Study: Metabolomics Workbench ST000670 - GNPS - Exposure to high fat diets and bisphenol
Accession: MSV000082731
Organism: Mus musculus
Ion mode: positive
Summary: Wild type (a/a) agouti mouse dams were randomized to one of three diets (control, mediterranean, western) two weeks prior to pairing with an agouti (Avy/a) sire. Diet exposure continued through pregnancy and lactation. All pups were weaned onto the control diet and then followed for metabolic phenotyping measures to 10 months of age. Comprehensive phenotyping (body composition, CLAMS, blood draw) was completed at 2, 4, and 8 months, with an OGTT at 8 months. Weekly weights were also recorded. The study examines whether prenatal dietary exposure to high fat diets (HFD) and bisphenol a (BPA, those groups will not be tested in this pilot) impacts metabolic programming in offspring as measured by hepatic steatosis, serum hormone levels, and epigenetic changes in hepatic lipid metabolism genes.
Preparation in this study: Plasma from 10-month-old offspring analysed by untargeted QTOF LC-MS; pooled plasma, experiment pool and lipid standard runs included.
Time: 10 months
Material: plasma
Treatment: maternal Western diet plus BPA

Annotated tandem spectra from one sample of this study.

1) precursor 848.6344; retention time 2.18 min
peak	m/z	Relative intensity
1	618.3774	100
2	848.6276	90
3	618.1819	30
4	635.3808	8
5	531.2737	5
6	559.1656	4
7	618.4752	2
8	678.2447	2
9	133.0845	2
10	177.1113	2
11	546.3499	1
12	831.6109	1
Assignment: No confident match or formula.

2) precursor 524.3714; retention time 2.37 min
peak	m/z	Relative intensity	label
1	506.3582	100	C26H53NO6P+ loss of H2O
2	524.3682	98	C26H55NO7P+ precursor
3	184.0730	71	C5H15NO4P+
4	104.1077	22	C5H14NO+
5	341.3052	21	C21H41O3+
6	522.6987	12
7	125.0000	11	C2H6O4P+
8	258.1101	10	C8H21NO6P+
9	447.2866	9	C23H44O6P+ loss of C3H11NO
10	86.0976	6	C5H12N+
11	184.9605	5
12	166.0627	5	C5H13NO3P+
13	185.0663	4
14	185.1670	3
15	184.8505	3
16	184.8653	3
17	60.0833	3
18	163.0153	2
Assignment: [M+H]+ of LPC 18:0, C26H54NO7P (rule-based lipid annotation). Branching and the place of the chain on the backbone are not determined.

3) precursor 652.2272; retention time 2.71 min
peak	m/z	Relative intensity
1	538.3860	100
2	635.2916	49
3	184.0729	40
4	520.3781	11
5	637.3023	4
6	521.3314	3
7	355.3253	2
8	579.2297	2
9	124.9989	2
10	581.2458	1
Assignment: No annotation.

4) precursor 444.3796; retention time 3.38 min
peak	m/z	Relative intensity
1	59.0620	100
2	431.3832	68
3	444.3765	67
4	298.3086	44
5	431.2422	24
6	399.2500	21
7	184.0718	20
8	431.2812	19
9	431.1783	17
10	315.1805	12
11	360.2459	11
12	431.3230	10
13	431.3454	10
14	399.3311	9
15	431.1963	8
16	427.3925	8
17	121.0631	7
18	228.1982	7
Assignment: No confident match or formula.

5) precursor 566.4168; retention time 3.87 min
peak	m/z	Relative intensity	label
1	566.4162	100	C29H61NO7P+ precursor
2	184.0731	12	C5H15NO4P+
3	512.4010	10
4	548.4070	6	C29H59NO6P+ loss of H2O
5	495.3739	4
6	477.3505	2	C29H50O3P+ loss of H11NO4
7	512.3370	2
8	177.0908	2	C11H13O2+
9	421.3672	2	C27H49O3+
10	104.1060	2	C5H14NO+
11	379.3588	1	C25H47O2+
12	383.3508	1	C24H47O3+
13	327.1996	1
14	467.3828	1
15	449.3582	1
16	431.3454	1
17	477.3876	1
18	407.3512	1	C26H47O3+
Assignment: Level 3: LPC 21:0 | C29H60NO7P | [M+H]+. Branching and the place of the chain on the backbone are not determined.

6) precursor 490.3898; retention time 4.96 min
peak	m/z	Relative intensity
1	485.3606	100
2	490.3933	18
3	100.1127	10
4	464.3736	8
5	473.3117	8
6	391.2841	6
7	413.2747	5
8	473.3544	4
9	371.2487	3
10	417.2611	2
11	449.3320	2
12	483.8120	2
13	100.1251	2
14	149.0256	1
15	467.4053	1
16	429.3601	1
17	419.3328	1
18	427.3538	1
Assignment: No annotation.
